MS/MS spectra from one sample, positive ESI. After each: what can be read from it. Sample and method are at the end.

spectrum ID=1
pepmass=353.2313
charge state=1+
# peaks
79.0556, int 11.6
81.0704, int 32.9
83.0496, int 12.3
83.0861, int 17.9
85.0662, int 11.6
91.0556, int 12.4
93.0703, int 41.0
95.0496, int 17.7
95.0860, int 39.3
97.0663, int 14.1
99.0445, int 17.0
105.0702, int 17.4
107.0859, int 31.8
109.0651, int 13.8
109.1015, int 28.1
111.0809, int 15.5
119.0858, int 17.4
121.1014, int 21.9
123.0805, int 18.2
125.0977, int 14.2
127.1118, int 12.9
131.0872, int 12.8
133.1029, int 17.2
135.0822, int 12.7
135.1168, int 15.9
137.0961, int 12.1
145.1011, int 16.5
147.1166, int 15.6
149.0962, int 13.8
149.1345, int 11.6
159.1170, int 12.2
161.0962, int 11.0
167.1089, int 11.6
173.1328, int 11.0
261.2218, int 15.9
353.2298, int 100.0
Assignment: No annotation. RT = 4.3 min

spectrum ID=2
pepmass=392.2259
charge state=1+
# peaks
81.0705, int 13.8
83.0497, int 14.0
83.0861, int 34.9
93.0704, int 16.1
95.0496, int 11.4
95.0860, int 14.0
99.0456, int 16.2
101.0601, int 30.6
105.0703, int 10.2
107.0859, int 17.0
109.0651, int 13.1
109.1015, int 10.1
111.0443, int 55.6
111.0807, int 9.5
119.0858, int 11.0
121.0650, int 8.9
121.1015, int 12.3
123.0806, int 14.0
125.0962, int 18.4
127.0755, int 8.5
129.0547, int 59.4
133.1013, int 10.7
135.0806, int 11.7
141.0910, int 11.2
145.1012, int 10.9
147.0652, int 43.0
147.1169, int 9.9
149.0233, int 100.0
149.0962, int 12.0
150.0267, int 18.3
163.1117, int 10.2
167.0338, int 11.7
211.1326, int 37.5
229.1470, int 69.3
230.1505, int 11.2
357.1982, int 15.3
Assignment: Composition C18H34NO8+; not identified further. Estimated probability 0.98. RT = 4.0 min.
Assigned peaks: m/z 81.0705 C6H9+; m/z 83.0497 C5H7O+; m/z 83.0861 C6H11+; m/z 93.0704 C7H9+; m/z 95.0496 C6H7O+; m/z 95.0860 C7H11+; m/z 101.0601 C5H9O2+; m/z 105.0703 C8H9+; m/z 107.0859 C8H11+; m/z 109.0651 C7H9O+; m/z 109.1015 C8H13+; m/z 111.0443 C6H7O2+; m/z 111.0807 C7H11O+; m/z 119.0858 C9H11+; m/z 121.0650 C8H9O+; m/z 121.1015 C9H13+; m/z 127.0755 C7H11O2+; m/z 129.0547 C6H9O3+; m/z 133.1013 C10H13+; m/z 141.0910 C8H13O2+; m/z 145.1012 C11H13+; m/z 147.0652 C6H11O4+; m/z 147.1169 C11H15+; m/z 149.0233 C8H5O3+; m/z 149.0962 C10H13O+; m/z 163.1117 C11H15O+; m/z 167.0338 C8H7O4+; m/z 211.1326 C12H19O3+; m/z 229.1470 C15H19NO+•

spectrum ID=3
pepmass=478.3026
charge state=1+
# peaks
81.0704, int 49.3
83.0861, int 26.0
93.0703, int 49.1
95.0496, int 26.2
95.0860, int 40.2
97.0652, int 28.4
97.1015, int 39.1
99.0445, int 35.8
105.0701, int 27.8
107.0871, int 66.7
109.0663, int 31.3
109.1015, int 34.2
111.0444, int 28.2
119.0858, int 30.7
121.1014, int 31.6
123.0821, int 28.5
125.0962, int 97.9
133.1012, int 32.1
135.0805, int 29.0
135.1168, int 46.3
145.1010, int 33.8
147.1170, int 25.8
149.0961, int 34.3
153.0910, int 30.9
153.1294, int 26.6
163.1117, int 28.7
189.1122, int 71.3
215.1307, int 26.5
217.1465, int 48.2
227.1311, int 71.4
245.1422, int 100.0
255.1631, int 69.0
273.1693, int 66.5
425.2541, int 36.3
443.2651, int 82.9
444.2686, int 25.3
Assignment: Composition C23H44NO9+; not identified further. Class: Glycerolipids. Estimated probability 1.00. RT = 4.5 min.
Assigned peaks: m/z 81.0704 C6H9+; m/z 83.0861 C6H11+; m/z 93.0703 C7H9+; m/z 95.0496 C6H7O+; m/z 95.0860 C7H11+; m/z 97.0652 C6H9O+; m/z 97.1015 C7H13+; m/z 99.0445 C5H7O2+; m/z 105.0701 C8H9+; m/z 109.1015 C8H13+; m/z 111.0444 C6H7O2+; m/z 119.0858 C9H11+; m/z 121.1014 C9H13+; m/z 133.1012 C10H13+; m/z 135.1168 C10H15+; m/z 145.1010 C11H13+; m/z 147.1170 C11H15+; m/z 149.0961 C10H13O+; m/z 153.0910 C9H13O2+; m/z 163.1117 C11H15O+; m/z 189.1122 C9H17O4+; m/z 215.1307 C14H17NO+•; m/z 217.1465 C14H19NO+•; m/z 227.1311 C15H17NO+•; m/z 245.1422 C15H19NO2+•; m/z 273.1693 C14H25O5+; m/z 425.2541 C23H37O7+ (loss of 2 H2O + NH3); m/z 443.2651 C23H39O8+ (loss of H2O + NH3)

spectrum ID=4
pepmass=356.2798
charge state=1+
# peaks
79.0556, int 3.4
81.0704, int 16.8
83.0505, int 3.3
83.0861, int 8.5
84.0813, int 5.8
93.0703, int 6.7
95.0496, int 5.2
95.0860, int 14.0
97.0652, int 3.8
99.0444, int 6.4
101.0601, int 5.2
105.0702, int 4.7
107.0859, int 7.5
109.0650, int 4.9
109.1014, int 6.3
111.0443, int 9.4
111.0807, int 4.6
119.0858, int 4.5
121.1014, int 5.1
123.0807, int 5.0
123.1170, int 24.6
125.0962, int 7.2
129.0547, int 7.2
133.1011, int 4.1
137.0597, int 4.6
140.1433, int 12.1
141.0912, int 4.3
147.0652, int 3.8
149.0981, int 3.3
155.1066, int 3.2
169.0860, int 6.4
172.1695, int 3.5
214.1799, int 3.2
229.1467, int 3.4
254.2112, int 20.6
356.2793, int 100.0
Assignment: The ion is best explained as C20H38NO4+. RT = 3.9 min.
Assigned peaks: m/z 81.0704 C6H9+; m/z 83.0861 C6H11+; m/z 93.0703 C7H9+; m/z 95.0496 C6H7O+; m/z 95.0860 C7H11+; m/z 97.0652 C6H9O+; m/z 99.0444 C5H7O2+; m/z 101.0601 C5H9O2+; m/z 105.0702 C8H9+; m/z 107.0859 C8H11+; m/z 109.0650 C7H9O+; m/z 109.1014 C8H13+; m/z 111.0443 C6H7O2+; m/z 111.0807 C7H11O+; m/z 119.0858 C9H11+; m/z 121.1014 C9H13+; m/z 123.1170 C9H15+; m/z 129.0547 C6H9O3+; m/z 133.1011 C10H13+; m/z 137.0597 C8H9O2+; m/z 141.0912 C8H13O2+; m/z 147.0652 C6H11O4+; m/z 155.1066 C9H15O2+; m/z 169.0860 C9H13O3+; m/z 172.1695 C10H22NO+; m/z 214.1799 C12H24NO2+; m/z 254.2112 C15H28NO2+; m/z 356.2793 C20H38NO4+ precursor

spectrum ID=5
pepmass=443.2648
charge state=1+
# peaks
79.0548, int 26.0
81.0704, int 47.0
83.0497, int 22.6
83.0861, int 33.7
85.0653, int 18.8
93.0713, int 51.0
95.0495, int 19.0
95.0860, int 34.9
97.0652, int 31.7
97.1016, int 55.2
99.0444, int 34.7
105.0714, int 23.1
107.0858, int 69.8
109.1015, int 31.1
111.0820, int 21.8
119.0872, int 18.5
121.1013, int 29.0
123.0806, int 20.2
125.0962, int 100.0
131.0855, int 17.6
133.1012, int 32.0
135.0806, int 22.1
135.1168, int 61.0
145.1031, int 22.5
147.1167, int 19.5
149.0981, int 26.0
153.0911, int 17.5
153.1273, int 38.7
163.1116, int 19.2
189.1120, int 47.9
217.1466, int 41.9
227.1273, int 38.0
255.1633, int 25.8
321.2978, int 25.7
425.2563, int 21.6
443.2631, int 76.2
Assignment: Composition C23H39O8+; not identified further. May be an in-source fragment. Estimated probability 0.99. May be an in-source fragment of scan 3. RT = 4.5 min.
Assigned peaks: m/z 79.0548 C6H7+; m/z 81.0704 C6H9+; m/z 83.0497 C5H7O+; m/z 83.0861 C6H11+; m/z 85.0653 C5H9O+; m/z 95.0495 C6H7O+; m/z 95.0860 C7H11+; m/z 97.0652 C6H9O+; m/z 97.1016 C7H13+; m/z 99.0444 C5H7O2+; m/z 107.0858 C8H11+; m/z 109.1015 C8H13+; m/z 121.1013 C9H13+; m/z 131.0855 C10H11+; m/z 133.1012 C10H13+; m/z 135.1168 C10H15+; m/z 147.1167 C11H15+; m/z 153.0911 C9H13O2+; m/z 153.1273 C10H17O+; m/z 163.1116 C11H15O+; m/z 189.1120 C9H17O4+; m/z 227.1273 C12H19O4+; m/z 443.2631 C23H39O8+ precursor

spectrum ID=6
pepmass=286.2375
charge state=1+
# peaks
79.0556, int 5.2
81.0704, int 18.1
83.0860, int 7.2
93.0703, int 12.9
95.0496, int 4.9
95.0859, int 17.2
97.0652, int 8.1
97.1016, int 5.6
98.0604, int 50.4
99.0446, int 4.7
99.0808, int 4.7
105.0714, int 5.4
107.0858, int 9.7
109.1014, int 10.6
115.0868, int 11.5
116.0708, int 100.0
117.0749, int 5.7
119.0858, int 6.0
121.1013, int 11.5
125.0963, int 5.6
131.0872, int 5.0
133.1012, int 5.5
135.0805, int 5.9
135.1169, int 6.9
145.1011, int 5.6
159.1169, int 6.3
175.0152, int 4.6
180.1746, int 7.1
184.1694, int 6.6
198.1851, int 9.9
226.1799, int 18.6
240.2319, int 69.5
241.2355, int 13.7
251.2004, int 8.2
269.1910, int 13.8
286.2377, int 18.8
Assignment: Composition C16H32NO3+; not identified further. Estimated probability 1.00. RT = 4.1 min.
Assigned peaks: m/z 81.0704 C6H9+; m/z 83.0860 C6H11+; m/z 93.0703 C7H9+; m/z 95.0496 C6H7O+; m/z 95.0859 C7H11+; m/z 97.0652 C6H9O+; m/z 97.1016 C7H13+; m/z 99.0446 C5H7O2+; m/z 99.0808 C6H11O+; m/z 107.0858 C8H11+; m/z 109.1014 C8H13+; m/z 119.0858 C9H11+; m/z 121.1013 C9H13+; m/z 133.1012 C10H13+; m/z 135.1169 C10H15+; m/z 145.1011 C11H13+; m/z 180.1746 C12H22N+; m/z 184.1694 C11H22NO+; m/z 198.1851 C12H24NO+ (loss of C4H8O2); m/z 226.1799 C13H24NO2+ (loss of C3H8O); m/z 240.2319 C15H30NO+ (loss of CH2O2); m/z 251.2004 C16H27O2+ (loss of H2O + NH3); m/z 286.2377 C16H32NO3+ precursor

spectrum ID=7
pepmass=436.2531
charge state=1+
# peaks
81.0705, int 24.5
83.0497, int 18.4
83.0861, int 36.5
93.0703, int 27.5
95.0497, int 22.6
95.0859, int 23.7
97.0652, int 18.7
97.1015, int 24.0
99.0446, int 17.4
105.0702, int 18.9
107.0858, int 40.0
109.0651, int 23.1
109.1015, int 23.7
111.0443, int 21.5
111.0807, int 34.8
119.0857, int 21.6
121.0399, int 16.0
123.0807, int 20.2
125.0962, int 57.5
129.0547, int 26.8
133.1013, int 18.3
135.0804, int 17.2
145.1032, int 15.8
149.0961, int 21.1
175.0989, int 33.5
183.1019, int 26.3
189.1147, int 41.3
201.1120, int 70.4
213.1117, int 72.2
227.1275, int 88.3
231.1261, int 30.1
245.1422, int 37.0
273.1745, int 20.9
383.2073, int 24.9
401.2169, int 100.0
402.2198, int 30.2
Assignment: Composition C20H38NO9+; not identified further. Class: Glycerolipids. Estimated probability 1.00. RT = 3.9 min.
Assigned peaks: m/z 81.0705 C6H9+; m/z 83.0497 C5H7O+; m/z 83.0861 C6H11+; m/z 93.0703 C7H9+; m/z 95.0497 C6H7O+; m/z 95.0859 C7H11+; m/z 97.0652 C6H9O+; m/z 97.1015 C7H13+; m/z 99.0446 C5H7O2+; m/z 105.0702 C8H9+; m/z 107.0858 C8H11+; m/z 109.0651 C7H9O+; m/z 109.1015 C8H13+; m/z 111.0443 C6H7O2+; m/z 111.0807 C7H11O+; m/z 119.0857 C9H11+; m/z 129.0547 C6H9O3+; m/z 133.1013 C10H13+; m/z 149.0961 C10H13O+; m/z 175.0989 C11H13NO+•; m/z 183.1019 C10H15O3+; m/z 189.1147 C12H15NO+•; m/z 201.1120 C10H17O4+; m/z 213.1117 C11H17O4+; m/z 227.1275 C12H19O4+; m/z 231.1261 C14H17NO2+•; m/z 383.2073 C20H31O7+ (loss of 2 H2O + NH3); m/z 401.2169 C20H33O8+ (loss of H2O + NH3)

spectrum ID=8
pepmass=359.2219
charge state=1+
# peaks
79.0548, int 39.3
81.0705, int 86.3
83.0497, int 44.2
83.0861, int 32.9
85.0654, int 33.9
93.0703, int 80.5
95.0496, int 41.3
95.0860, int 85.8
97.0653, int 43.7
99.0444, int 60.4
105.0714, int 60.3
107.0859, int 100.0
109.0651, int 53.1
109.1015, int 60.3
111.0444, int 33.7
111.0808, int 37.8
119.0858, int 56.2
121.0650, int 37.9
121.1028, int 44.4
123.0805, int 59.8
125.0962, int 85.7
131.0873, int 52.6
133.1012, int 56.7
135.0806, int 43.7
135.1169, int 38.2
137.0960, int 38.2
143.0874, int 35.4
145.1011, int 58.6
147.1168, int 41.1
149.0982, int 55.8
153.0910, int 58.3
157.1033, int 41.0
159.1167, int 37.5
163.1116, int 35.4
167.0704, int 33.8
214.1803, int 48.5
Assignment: Ion C22H31O4+, likely [M+H]+ of C22H30O4; structure open. Estimated probability 0.92. RT = 4.0 min.
Assigned peaks: m/z 79.0548 C6H7+; m/z 81.0705 C6H9+; m/z 83.0497 C5H7O+; m/z 83.0861 C6H11+; m/z 85.0654 C5H9O+; m/z 93.0703 C7H9+; m/z 95.0496 C6H7O+; m/z 95.0860 C7H11+; m/z 97.0653 C6H9O+; m/z 99.0444 C5H7O2+; m/z 107.0859 C8H11+; m/z 109.0651 C7H9O+; m/z 109.1015 C8H13+; m/z 111.0444 C6H7O2+; m/z 111.0808 C7H11O+; m/z 119.0858 C9H11+; m/z 121.0650 C8H9O+; m/z 133.1012 C10H13+; m/z 135.1169 C10H15+; m/z 137.0960 C9H13O+; m/z 145.1011 C11H13+; m/z 147.1168 C11H15+; m/z 153.0910 C9H13O2+; m/z 159.1167 C12H15+; m/z 163.1116 C11H15O+; m/z 167.0704 C9H11O3+

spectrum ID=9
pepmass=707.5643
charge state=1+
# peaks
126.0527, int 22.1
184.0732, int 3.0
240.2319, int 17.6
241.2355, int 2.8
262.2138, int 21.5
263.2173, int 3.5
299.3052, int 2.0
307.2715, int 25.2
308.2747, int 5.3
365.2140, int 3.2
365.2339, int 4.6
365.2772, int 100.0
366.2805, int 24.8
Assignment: Composition C38H76N4NaO6+; not identified further. Class: Carboxylic acids and derivatives. Estimated probability 0.98. RT = 4.3 min.
Assigned peaks: m/z 126.0527 C4H9NNaO2+; m/z 240.2319 C15H30NO+; m/z 262.2138 C15H29NNaO+

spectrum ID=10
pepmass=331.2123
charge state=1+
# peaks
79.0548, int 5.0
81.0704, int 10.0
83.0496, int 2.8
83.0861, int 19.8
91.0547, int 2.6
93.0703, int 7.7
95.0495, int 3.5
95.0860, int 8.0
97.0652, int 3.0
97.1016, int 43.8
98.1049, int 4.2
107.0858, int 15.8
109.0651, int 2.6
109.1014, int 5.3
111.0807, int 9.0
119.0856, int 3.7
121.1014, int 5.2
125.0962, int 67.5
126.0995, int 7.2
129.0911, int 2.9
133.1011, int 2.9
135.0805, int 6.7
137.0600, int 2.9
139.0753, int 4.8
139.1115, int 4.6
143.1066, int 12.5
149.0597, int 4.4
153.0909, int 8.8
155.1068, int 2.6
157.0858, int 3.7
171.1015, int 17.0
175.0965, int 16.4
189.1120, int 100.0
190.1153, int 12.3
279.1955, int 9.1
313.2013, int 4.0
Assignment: Ion C17H31O6+, likely [M+H]+ of C17H30O6; structure open. Estimated probability 0.95. RT = 4.5 min.
Assigned peaks: m/z 79.0548 C6H7+; m/z 81.0704 C6H9+; m/z 83.0861 C6H11+; m/z 93.0703 C7H9+; m/z 95.0860 C7H11+; m/z 97.1016 C7H13+; m/z 107.0858 C8H11+; m/z 109.1014 C8H13+; m/z 111.0807 C7H11O+; m/z 121.1014 C9H13+; m/z 139.0753 C8H11O2+; m/z 139.1115 C9H15O+; m/z 143.1066 C8H15O2+; m/z 149.0597 C9H9O2+; m/z 153.0909 C9H13O2+; m/z 171.1015 C9H15O3+; m/z 175.0965 C8H15O4+; m/z 189.1120 C9H17O4+; m/z 313.2013 C17H29O5+ (loss of H2O)
Structure candidates for C17H30O6 [M+H]+, most likely first: O=C(O)CCCCCCCOC(=O)CCCCCCCC(=O)O (in silico) (0.10); something else (0.90)

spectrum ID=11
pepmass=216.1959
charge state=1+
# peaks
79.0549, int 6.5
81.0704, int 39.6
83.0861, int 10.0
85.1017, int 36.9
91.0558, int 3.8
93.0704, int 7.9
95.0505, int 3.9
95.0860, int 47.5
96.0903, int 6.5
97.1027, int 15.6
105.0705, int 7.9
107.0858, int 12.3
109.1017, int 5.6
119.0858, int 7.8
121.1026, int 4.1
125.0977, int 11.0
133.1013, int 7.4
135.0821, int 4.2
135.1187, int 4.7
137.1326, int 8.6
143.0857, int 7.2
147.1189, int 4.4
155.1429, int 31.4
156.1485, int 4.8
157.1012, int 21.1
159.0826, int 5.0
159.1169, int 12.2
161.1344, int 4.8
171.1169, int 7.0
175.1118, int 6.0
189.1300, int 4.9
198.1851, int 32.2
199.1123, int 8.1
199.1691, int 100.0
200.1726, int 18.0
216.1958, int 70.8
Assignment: Composition C12H26NO2+; not identified further. Class: Organonitrogen compounds. Estimated probability 1.00. RT = 4.2 min.
Assigned peaks: m/z 79.0549 C6H7+; m/z 81.0704 C6H9+; m/z 83.0861 C6H11+; m/z 85.1017 C6H13+; m/z 93.0704 C7H9+; m/z 95.0860 C7H11+; m/z 105.0705 C8H9+; m/z 107.0858 C8H11+; m/z 109.1017 C8H13+; m/z 137.1326 C10H17+ (loss of C2H9NO2); m/z 155.1429 C10H19O+ (loss of C2H7NO); m/z 198.1851 C12H24NO+ (loss of H2O); m/z 199.1691 C12H23O2+ (loss of NH3); m/z 216.1958 C12H26NO2+ precursor

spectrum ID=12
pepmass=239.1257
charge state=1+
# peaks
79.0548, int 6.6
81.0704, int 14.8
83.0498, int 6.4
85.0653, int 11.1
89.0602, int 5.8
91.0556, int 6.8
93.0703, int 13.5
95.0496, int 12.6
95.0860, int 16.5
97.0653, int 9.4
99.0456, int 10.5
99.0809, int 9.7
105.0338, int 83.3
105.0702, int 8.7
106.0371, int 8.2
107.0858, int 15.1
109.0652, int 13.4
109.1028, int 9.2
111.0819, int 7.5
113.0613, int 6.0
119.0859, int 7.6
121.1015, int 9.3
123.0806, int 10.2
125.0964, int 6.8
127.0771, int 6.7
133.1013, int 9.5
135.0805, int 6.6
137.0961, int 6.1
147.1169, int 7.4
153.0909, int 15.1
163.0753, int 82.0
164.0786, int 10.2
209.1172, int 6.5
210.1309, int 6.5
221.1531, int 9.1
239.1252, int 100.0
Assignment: Ion C11H20NaO4+, likely [M+Na]+ of C11H20O4; structure open. Another ion of the same compound would help confirm this. Estimated probability 0.93. RT = 4.0 min.
Assigned peaks: m/z 79.0548 C6H7+; m/z 81.0704 C6H9+; m/z 83.0498 C5H7O+; m/z 85.0653 C5H9O+; m/z 89.0602 C4H9O2+; m/z 93.0703 C7H9+; m/z 95.0496 C6H7O+; m/z 95.0860 C7H11+; m/z 97.0653 C6H9O+; m/z 99.0809 C6H11O+; m/z 105.0338 C7H5O+; m/z 105.0702 C8H9+; m/z 107.0858 C8H11+; m/z 109.0652 C7H9O+; m/z 119.0859 C9H11+; m/z 121.1015 C9H13+; m/z 133.1013 C10H13+; m/z 137.0961 C9H13O+; m/z 147.1169 C11H15+ (loss of H5NaO4); m/z 153.0909 C9H13O2+ (loss of C2H7NaO2); m/z 239.1252 C11H20NaO4+ precursor

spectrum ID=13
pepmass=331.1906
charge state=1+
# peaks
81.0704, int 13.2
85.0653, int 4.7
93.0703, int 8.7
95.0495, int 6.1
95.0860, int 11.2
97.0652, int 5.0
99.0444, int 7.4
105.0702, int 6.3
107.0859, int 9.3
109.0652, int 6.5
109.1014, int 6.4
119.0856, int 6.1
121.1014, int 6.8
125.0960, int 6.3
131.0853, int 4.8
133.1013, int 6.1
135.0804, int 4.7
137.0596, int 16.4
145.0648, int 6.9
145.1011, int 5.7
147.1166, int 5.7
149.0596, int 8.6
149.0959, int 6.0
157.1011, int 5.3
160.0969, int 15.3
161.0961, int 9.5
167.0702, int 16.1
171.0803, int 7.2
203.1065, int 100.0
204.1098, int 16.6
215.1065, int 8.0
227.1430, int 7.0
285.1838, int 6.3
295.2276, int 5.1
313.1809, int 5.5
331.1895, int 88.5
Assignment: Composition C20H27O4+; not identified further. Estimated probability 1.00. RT = 4.0 min.
Assigned peaks: m/z 81.0704 C6H9+; m/z 85.0653 C5H9O+; m/z 93.0703 C7H9+; m/z 95.0495 C6H7O+; m/z 95.0860 C7H11+; m/z 97.0652 C6H9O+; m/z 99.0444 C5H7O2+; m/z 105.0702 C8H9+; m/z 107.0859 C8H11+; m/z 109.0652 C7H9O+; m/z 109.1014 C8H13+; m/z 119.0856 C9H11+; m/z 121.1014 C9H13+; m/z 131.0853 C10H11+; m/z 133.1013 C10H13+; m/z 137.0596 C8H9O2+; m/z 145.0648 C10H9O+; m/z 145.1011 C11H13+; m/z 147.1166 C11H15+; m/z 149.0596 C9H9O2+; m/z 149.0959 C10H13O+; m/z 157.1011 C12H13+; m/z 161.0961 C11H13O+; m/z 167.0702 C9H11O3+; m/z 171.0803 C12H11O+; m/z 203.1065 C13H15O2+; m/z 215.1065 C14H15O2+; m/z 227.1430 C16H19O+; m/z 313.1809 C20H25O3+ (loss of H2O); m/z 331.1895 C20H27O4+ precursor

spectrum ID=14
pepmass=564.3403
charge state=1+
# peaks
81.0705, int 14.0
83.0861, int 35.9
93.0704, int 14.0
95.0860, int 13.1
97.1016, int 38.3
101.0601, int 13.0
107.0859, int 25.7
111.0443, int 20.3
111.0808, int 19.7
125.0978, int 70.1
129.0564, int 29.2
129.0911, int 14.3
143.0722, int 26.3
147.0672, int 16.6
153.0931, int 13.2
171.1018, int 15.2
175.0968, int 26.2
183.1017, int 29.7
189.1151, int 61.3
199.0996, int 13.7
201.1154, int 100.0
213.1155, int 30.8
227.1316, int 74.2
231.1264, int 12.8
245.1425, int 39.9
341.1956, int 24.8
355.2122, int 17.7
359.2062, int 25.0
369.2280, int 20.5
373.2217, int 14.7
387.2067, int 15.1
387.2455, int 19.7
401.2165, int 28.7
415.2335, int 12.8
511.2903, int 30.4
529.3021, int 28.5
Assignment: Composition C27H50NO11+; not identified further. Estimated probability 1.00. RT = 4.5 min.
Assigned peaks: m/z 81.0705 C6H9+; m/z 83.0861 C6H11+; m/z 93.0704 C7H9+; m/z 95.0860 C7H11+; m/z 97.1016 C7H13+; m/z 101.0601 C5H9O2+; m/z 107.0859 C8H11+; m/z 111.0443 C6H7O2+; m/z 111.0808 C7H11O+; m/z 129.0911 C7H13O2+; m/z 171.1018 C9H15O3+; m/z 175.0968 C8H15O4+; m/z 183.1017 C10H15O3+; m/z 189.1151 C12H15NO+•; m/z 199.0996 C13H13NO+•; m/z 201.1154 C13H15NO+•; m/z 213.1155 C14H15NO+•; m/z 227.1316 C15H17NO+•; m/z 231.1264 C14H17NO2+•; m/z 341.1956 C18H29O6+; m/z 355.2122 C19H31O6+; m/z 359.2062 C18H31O7+; m/z 369.2280 C20H33O6+; m/z 373.2217 C19H33O7+; m/z 401.2165 C20H33O8+; m/z 415.2335 C21H35O8+; m/z 511.2903 C27H43O9+ (loss of 2 H2O + NH3); m/z 529.3021 C27H45O10+ (loss of H2O + NH3)

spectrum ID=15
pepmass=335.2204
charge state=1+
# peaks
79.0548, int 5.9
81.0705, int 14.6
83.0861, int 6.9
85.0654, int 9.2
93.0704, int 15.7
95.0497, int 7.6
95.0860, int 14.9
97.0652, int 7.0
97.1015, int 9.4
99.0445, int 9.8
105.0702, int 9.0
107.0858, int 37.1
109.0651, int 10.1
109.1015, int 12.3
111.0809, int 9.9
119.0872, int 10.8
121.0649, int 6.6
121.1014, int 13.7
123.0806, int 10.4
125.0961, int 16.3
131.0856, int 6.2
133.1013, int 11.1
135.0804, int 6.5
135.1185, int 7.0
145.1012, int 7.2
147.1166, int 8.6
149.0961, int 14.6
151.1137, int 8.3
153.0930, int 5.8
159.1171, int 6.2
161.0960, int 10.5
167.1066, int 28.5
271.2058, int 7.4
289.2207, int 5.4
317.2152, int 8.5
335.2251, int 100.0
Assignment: Unknown. RT = 4.4 min

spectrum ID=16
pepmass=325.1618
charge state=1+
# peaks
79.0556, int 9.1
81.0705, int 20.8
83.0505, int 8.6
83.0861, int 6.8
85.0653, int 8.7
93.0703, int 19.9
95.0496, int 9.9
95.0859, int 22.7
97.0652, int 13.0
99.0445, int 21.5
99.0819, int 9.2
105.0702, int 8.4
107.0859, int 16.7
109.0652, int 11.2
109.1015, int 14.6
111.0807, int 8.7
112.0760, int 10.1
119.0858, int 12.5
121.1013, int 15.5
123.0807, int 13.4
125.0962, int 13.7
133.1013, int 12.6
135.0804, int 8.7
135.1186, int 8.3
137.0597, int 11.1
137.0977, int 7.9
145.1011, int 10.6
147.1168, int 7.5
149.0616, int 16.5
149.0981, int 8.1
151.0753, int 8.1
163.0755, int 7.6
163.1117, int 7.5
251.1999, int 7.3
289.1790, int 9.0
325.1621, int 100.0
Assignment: Composition C15H26NaO6+; not identified further. Another ion of the same compound would help confirm this. Estimated probability 0.96. RT = 4.0 min.
Assigned peaks: m/z 81.0705 C6H9+; m/z 83.0861 C6H11+; m/z 85.0653 C5H9O+; m/z 93.0703 C7H9+; m/z 95.0496 C6H7O+; m/z 95.0859 C7H11+; m/z 97.0652 C6H9O+; m/z 99.0445 C5H7O2+; m/z 105.0702 C8H9+; m/z 107.0859 C8H11+; m/z 109.0652 C7H9O+; m/z 109.1015 C8H13+; m/z 111.0807 C7H11O+; m/z 119.0858 C9H11+; m/z 121.1013 C9H13+; m/z 133.1013 C10H13+; m/z 137.0597 C8H9O2+; m/z 145.1011 C11H13+; m/z 147.1168 C11H15+; m/z 151.0753 C9H11O2+; m/z 163.0755 C10H11O2+; m/z 163.1117 C11H15O+; m/z 325.1621 C15H26NaO6+ precursor

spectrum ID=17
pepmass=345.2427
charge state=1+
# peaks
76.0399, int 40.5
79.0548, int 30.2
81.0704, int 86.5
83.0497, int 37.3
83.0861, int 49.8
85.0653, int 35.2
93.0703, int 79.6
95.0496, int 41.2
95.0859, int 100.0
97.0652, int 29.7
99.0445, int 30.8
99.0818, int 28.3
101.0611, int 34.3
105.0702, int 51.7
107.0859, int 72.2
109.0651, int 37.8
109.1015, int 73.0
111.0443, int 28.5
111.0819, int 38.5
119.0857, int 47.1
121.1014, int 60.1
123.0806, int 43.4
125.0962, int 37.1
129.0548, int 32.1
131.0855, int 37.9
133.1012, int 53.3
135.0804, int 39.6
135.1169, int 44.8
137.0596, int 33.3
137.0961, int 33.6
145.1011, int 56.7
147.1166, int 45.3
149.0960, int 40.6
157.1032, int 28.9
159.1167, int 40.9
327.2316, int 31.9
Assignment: Composition C22H33O3+; not identified further. Estimated probability 0.99. RT = 3.9 min.
Assigned peaks: m/z 79.0548 C6H7+; m/z 81.0704 C6H9+; m/z 83.0497 C5H7O+; m/z 83.0861 C6H11+; m/z 85.0653 C5H9O+; m/z 93.0703 C7H9+; m/z 95.0496 C6H7O+; m/z 95.0859 C7H11+; m/z 97.0652 C6H9O+; m/z 99.0445 C5H7O2+; m/z 105.0702 C8H9+; m/z 107.0859 C8H11+; m/z 109.0651 C7H9O+; m/z 109.1015 C8H13+; m/z 111.0443 C6H7O2+; m/z 119.0857 C9H11+; m/z 121.1014 C9H13+; m/z 129.0548 C6H9O3+; m/z 131.0855 C10H11+; m/z 133.1012 C10H13+; m/z 135.1169 C10H15+; m/z 137.0596 C8H9O2+; m/z 137.0961 C9H13O+; m/z 145.1011 C11H13+; m/z 147.1166 C11H15+; m/z 149.0960 C10H13O+; m/z 159.1167 C12H15+; m/z 327.2316 C22H31O2+ (loss of H2O)

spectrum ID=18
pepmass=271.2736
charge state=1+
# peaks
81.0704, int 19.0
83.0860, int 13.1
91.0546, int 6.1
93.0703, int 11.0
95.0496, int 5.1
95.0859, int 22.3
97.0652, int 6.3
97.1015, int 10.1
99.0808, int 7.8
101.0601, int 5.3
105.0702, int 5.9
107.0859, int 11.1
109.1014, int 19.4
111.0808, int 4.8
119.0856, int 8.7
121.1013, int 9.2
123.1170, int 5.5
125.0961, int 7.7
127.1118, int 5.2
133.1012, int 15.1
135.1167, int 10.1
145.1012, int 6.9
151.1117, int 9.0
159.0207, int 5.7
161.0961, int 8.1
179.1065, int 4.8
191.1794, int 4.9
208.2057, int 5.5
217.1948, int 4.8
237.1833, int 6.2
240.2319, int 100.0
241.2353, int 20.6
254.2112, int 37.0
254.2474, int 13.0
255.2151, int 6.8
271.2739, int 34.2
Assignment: Ion C16H35N2O+, likely [M+H]+ of C16H34N2O; structure open. Estimated probability 0.95. RT = 4.4 min.
Assigned peaks: m/z 81.0704 C6H9+; m/z 83.0860 C6H11+; m/z 91.0546 C7H7+; m/z 93.0703 C7H9+; m/z 95.0496 C6H7O+; m/z 95.0859 C7H11+; m/z 97.0652 C6H9O+; m/z 97.1015 C7H13+; m/z 99.0808 C6H11O+; m/z 105.0702 C8H9+; m/z 107.0859 C8H11+; m/z 109.1014 C8H13+; m/z 111.0808 C7H11O+; m/z 119.0856 C9H11+; m/z 121.1013 C9H13+; m/z 123.1170 C9H15+; m/z 127.1118 C8H15O+; m/z 133.1012 C10H13+; m/z 135.1167 C10H15+; m/z 208.2057 C14H26N+ (loss of C2H9NO); m/z 240.2319 C15H30NO+ (loss of CH5N); m/z 254.2474 C16H32NO+ (loss of NH3); m/z 271.2739 C16H35N2O+ precursor
Structure candidates for C16H34N2O [M+H]+, most likely first: N-[3-(methylamino)propyl]dodecanamide, CCCCCCCCCCCC(=O)NCCCNC (0.25); something else (0.75)

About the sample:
Source given for the study: environmental samples
Instrument: Q-Exactive
Preparation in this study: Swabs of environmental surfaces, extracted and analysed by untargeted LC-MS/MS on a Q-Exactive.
This injection: material: environmental swab; setting: human habitat
Title: MS Human Habitat Group 2
Repository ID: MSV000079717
